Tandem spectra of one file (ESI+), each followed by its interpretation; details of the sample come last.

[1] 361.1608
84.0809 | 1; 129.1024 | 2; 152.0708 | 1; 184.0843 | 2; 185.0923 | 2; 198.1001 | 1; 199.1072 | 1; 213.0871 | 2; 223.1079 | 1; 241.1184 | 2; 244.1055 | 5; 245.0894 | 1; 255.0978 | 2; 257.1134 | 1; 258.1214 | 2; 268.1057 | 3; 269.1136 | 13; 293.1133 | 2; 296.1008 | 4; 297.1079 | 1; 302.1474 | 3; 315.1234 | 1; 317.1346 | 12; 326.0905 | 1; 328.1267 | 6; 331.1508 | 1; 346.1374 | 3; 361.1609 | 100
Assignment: Ion C15H25N2O8+, likely [M+H]+ of C15H24N2O8; structure open. Retention 1.0 min.
Peak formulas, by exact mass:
84.0809 C5H10N+
129.1024 C6H13N2O+
152.0708 C8H10NO2+
184.0843 C8H12N2O3+•
185.0923 C8H13N2O3+
198.1001 C9H14N2O3+•
199.1072 C9H15N2O3+
213.0871 C9H13N2O4+
223.1079 C11H15N2O3+
241.1184 C11H17N2O4+
244.1055 C10H16N2O5+•
245.0894 C10H15NO6+•
255.0978 C11H15N2O5+
257.1134 C11H17N2O5+
258.1214 C11H18N2O5+•
268.1057 C12H16N2O5+•
269.1136 C12H17N2O5+
293.1133 C14H17N2O5+
296.1008 C13H16N2O6+•
297.1079 C13H17N2O6+
302.1474 C13H22N2O6+•
317.1346 C13H21N2O7+
328.1267 C14H20N2O7+•
331.1508 C14H23N2O7+
346.1374 C14H22N2O8+•
361.1609 C15H25N2O8+ (precursor)
Ranked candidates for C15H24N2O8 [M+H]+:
COC1=C(NC(C(=O)O)C(C)O)CC(O)(CO)CC1=NC=C(O)CO (in silico), p=6%
COC1=C(NCC(C)=O)CC(O)(CO)C(O)C1=NC(C(=O)O)C(C)O, p=4%
other, p=90%

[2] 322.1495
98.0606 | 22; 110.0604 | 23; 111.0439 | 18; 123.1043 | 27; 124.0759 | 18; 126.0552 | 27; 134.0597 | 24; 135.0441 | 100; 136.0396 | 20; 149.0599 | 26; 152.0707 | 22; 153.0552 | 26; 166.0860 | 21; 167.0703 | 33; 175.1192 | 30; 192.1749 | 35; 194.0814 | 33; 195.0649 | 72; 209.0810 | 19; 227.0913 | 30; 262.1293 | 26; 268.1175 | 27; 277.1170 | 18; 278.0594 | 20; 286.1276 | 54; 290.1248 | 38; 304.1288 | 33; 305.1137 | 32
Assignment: Ion C13H24NO8+, likely [M+H]+ of C13H23NO8; structure open. Retention 1.1 min.
Peak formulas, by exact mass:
98.0606 C5H8NO+
110.0604 C6H8NO+
111.0439 C6H7O2+
124.0759 C7H10NO+
126.0552 C6H8NO2+
134.0597 C8H8NO+
135.0441 C8H7O2+
136.0396 C7H6NO2+
149.0599 C9H9O2+
152.0707 C8H10NO2+
153.0552 C8H9O3+
166.0860 C9H12NO2+
167.0703 C9H11O3+
194.0814 C10H12NO3+
195.0649 C10H11O4+
209.0810 C11H13O4+
227.0913 C11H15O5+
262.1293 C11H20NO6+
268.1175 C13H18NO5+

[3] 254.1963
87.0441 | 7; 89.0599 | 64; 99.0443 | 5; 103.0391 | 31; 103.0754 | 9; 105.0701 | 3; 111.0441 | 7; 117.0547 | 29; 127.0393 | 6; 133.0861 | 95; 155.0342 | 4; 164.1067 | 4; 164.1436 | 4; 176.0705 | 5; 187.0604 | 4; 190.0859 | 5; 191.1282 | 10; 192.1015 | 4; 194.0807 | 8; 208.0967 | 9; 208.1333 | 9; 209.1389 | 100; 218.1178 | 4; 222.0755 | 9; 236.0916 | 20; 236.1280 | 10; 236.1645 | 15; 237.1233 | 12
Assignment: Ion C11H28NO5+, likely [M+NH4]+ of C11H24O5; structure open. Retention 2.5 min.
Peak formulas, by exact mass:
87.0441 C4H7O2+
89.0599 C4H9O2+
99.0443 C5H7O2+
103.0391 C4H7O3+
103.0754 C5H11O2+
111.0441 C6H7O2+
117.0547 C5H9O3+
133.0861 C6H13O3+
164.1436 C11H18N+
191.1282 C9H19O4+
209.1389 C9H21O5+

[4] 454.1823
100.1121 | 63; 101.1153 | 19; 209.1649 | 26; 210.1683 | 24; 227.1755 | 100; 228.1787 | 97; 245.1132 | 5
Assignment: Not annotated. Retention 2.8 min.

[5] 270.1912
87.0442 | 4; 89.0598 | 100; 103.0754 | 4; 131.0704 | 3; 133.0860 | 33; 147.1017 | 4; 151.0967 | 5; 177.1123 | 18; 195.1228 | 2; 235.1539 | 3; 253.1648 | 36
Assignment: Ion C11H28NO6+, likely [M+NH4]+ of C11H24O6; structure open. Retention 3.0 min.
Peak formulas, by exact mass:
87.0442 C4H7O2+
89.0598 C4H9O2+
103.0754 C5H11O2+
133.0860 C6H13O3+
147.1017 C7H15O3+
151.0967 C6H15O4+
177.1123 C8H17O4+
253.1648 C11H25O6+
Ranked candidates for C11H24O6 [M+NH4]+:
CC(CO)OCCOCCOCCOCCO (in silico), p=10%
CC(O)COCCOCCOCCOCCO, p=10%
2,5,8,11,14-Pentaoxahexadecan-16-ol, COCCOCCOCCOCCOCCO, p=7%
other, p=73%

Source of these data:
Source given for the study: Ocean Environmental Samples
Mass spectrometer: Q Exactive
Method: Q Exactive
Study: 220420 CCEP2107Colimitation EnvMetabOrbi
Keywords: Ocean
Accession: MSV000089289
